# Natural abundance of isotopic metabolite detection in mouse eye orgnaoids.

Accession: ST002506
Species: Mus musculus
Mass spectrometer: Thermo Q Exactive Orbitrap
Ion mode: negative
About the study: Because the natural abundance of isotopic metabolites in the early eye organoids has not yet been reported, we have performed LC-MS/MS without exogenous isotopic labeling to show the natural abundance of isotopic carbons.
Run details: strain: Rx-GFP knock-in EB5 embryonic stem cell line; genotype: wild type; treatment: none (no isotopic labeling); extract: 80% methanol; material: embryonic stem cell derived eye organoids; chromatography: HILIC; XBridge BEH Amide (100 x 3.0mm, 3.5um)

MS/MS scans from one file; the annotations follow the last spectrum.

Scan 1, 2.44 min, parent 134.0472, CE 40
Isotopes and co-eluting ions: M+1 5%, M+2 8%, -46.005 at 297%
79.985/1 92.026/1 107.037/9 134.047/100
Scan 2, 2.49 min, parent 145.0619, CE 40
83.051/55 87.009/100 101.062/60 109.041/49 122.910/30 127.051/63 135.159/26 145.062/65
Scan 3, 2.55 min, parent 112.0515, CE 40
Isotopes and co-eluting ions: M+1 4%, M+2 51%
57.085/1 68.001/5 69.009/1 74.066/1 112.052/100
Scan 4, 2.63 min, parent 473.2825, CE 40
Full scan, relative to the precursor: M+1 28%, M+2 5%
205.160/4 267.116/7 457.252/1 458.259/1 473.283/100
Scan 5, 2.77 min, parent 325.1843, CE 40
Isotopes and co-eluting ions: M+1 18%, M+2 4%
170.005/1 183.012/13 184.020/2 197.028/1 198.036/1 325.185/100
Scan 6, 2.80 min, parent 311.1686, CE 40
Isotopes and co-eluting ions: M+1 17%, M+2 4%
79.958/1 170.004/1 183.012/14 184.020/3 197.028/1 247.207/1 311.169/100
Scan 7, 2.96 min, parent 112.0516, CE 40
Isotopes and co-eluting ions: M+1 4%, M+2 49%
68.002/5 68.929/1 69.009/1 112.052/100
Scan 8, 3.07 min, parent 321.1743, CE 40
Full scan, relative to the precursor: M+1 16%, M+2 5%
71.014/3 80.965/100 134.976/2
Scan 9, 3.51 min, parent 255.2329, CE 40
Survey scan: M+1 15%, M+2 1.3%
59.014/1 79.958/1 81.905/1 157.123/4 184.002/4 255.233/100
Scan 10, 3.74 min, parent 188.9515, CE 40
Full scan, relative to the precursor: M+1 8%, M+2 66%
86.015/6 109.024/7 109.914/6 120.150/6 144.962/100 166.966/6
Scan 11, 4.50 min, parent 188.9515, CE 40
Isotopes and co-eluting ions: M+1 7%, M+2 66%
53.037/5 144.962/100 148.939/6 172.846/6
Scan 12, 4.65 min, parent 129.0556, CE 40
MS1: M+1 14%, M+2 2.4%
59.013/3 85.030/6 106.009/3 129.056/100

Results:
1 (134.0472): Ion formula C5H4N5-; adduct and structure open.
Assigned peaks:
  m/z 134.047 precursor
  m/z 107.037 C4H3N4-
  m/z 92.026 C4H2N3-
2 (145.0619): C5H9N2O3-; most likely C5H10N2O3 as [M-H]-. No structure assigned.
Possible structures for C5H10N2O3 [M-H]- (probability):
  Glutamine, NC(=O)CCC(N)C(=O)O (0.47)
  none of these (0.53)
Assigned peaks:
  m/z 145.062 precursor
  m/z 127.051 C5H7N2O2-
  m/z 109.041 C5H5N2O-
  m/z 87.009 C3H3O3-
3 (112.0515): C4H6N3O-; most likely C4H7N3O as [M-H]-. No structure assigned. Confidence 0.91.
Assigned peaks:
  m/z 112.052 precursor
  m/z 69.009 C2HN2O-
  m/z 68.001 C2N2O-•
4 (473.2825): Ion formula C28H42O4P-; adduct and structure open.
Assigned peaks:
  m/z 473.283 precursor
  m/z 458.259 C27H39O4P-•
  m/z 457.252 C27H38O4P-
  m/z 267.116 C14H20O3P-
  m/z 205.160 C14H21O-
5 (325.1843): C18H29O3S-; most likely C18H30O3S as [M-H]-. No structure assigned. Class: Benzene and substituted derivatives. Confidence 1.00.
Possible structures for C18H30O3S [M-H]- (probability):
  4-dodecan-3-ylbenzenesulfonic acid, CCCCCCCCCC(CC)c1ccc(S(=O)(=O)O)cc1 (0.17)
  4-dodecan-6-ylbenzenesulfonic acid, CCCCCCC(CCCCC)c1ccc(S(=O)(=O)O)cc1 (0.12)
  4-dodecan-2-ylbenzenesulfonic acid, CCCCCCCCCCC(C)c1ccc(S(=O)(=O)O)cc1 (0.06)
  Dodecylbenzenesulfonic acid, CCCCCCCCCCCCc1ccc(S(=O)(=O)O)cc1 (0.05)
  none of these (0.60)
Assigned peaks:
  m/z 325.185 precursor
  m/z 197.028 C9H9O3S-
  m/z 184.020 C8H8O3S-•
  m/z 183.012 C8H7O3S-
6 (311.1686): C17H27O3S-; most likely C17H28O3S as [M-H]-. No structure assigned. Class: Benzene and substituted derivatives. Confidence 0.99.
Possible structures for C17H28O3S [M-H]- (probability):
  4-undecan-3-ylbenzenesulfonic acid, CCCCCCCCC(CC)c1ccc(S(=O)(=O)O)cc1 (0.13)
  4-undecan-6-ylbenzenesulfonic acid, CCCCCC(CCCCC)c1ccc(S(=O)(=O)O)cc1 (0.11)
  C11-LAS, CCCCCCC(CCCC)c1ccc(S(=O)(=O)O)cc1 (0.07)
  4-undecan-2-ylbenzenesulfonic acid, CCCCCCCCCC(C)c1ccc(S(=O)(=O)O)cc1 (0.07)
  none of these (0.62)
Assigned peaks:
  m/z 311.169 precursor
  m/z 197.028 C9H9O3S-
  m/z 184.020 C8H8O3S-•
  m/z 183.012 C8H7O3S-
7 (112.0516): C4H6N3O-; most likely C4H7N3O as [M-H]-. No structure assigned. Confidence 0.92.
Assigned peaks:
  m/z 112.052 precursor
  m/z 69.009 C2HN2O-
  m/z 68.002 C2N2O-•
8 (321.1743): C15H29O5S-; most likely C15H30O5S as [M-H]-. No structure assigned. Class: Fatty Acyls. Confidence 1.00.
Possible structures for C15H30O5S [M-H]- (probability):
  3-dodecoxy-3-oxopropane-1-sulfonic acid, CCCCCCCCCCCCOC(=O)CCS(=O)(=O)O (0.48)
  none of these (0.52)
Assigned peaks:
  m/z 80.965 HO3S-
9 (255.2329): Ion formula C16H31O2-; adduct and structure open. Confidence 0.95.
Possible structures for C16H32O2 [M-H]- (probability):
  heptyl nonanoate, CCCCCCCCC(=O)OCCCCCCC (0.11)
  none of these (0.89)
Assigned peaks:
  m/z 255.233 precursor
  m/z 157.123 C9H17O2-
  m/z 59.014 C2H3O2-
10 (188.9515): C7H3Cl2O2-; most likely C7H4Cl2O2 as [M-H]-. No structure assigned. Class: Benzene and substituted derivatives.
Possible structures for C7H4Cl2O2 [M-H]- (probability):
  2,4-Dichlorobenzoic acid, O=C(O)c1ccc(Cl)cc1Cl (0.46)
  2,5-dichlorobenzoic acid, O=C(O)c1cc(Cl)ccc1Cl (0.11)
  3,4-dichlorobenzoic acid, O=C(O)c1ccc(Cl)c(Cl)c1 (0.10)
  none of these (0.33)
Assigned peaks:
  m/z 144.962 C6H3Cl2-
11 (188.9515): C7H3Cl2O2-; most likely C7H4Cl2O2 as [M-H]-. No structure assigned. Class: Benzene and substituted derivatives. Confidence 0.99.
Possible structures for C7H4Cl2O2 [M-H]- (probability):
  2,4-Dichlorobenzoic acid, O=C(O)c1ccc(Cl)cc1Cl (0.40)
  2,5-dichlorobenzoic acid, O=C(O)c1cc(Cl)ccc1Cl (0.14)
  3,4-dichlorobenzoic acid, O=C(O)c1ccc(Cl)c(Cl)c1 (0.12)
  none of these (0.34)
Assigned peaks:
  m/z 144.962 C6H3Cl2-
12 (129.0556): C6H9O3-; most likely C6H10O3 as [M-H]-. No structure assigned. Confidence 0.92.
Possible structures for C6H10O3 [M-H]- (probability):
  2-Oxohexanoic acid, CCCCC(=O)C(=O)O (0.33)
  6-methyl-3,6-dihydro-2H-pyran-2,3-diol, CC1C=CC(O)C(O)O1 (0.11)
  4-methyl-2-oxopentanoic acid, CC(C)CC(=O)C(=O)O (0.06)
  none of these (0.50)
Assigned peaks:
  m/z 129.056 precursor
  m/z 85.030 C4H5O2-
  m/z 59.013 C2H3O2-
